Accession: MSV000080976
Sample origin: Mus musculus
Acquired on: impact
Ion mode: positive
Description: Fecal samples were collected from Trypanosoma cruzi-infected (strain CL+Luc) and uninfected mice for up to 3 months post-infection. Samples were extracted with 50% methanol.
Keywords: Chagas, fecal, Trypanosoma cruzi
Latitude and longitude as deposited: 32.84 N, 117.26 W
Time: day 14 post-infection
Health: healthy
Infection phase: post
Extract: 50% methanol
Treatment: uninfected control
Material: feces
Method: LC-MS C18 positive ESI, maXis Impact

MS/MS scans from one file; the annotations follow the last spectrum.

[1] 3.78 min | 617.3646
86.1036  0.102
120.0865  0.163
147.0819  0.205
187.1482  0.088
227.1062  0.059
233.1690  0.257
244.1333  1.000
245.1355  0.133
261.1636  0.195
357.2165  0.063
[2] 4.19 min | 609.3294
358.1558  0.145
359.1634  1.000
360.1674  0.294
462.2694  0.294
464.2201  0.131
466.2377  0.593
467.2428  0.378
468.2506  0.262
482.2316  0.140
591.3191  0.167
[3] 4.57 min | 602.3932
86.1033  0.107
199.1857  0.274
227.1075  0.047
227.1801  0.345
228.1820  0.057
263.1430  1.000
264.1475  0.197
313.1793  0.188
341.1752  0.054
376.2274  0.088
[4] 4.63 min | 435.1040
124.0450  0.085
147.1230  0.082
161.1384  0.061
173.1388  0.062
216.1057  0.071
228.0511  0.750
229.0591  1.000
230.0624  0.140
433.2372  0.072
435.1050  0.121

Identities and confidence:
1 (617.3646): Ion C31H49N6O7+, likely [M+H]+ of C31H48N6O7; structure open. Class: Polypeptides. (p = 0.95)
2 (609.3294): Ion C33H45N4O7+, likely [M+H]+ of C33H44N4O7; structure open.
3 (602.3932): Ion C32H52N5O6+, likely [M+H]+ of C32H51N5O6; structure open. Class: Polypeptides.
Structure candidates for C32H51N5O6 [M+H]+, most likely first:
- CCC(C)C(N)C(=O)NC(C(=O)NC(C(=O)N1CCCC1C(=O)NC(Cc1ccccc1)C(=O)O)C(C)CC)C(C)CC (in silico) 11%
- something else 89%
4 (435.1040): Formula only (level 4): C16H15FN8O4S, [M+H]+.
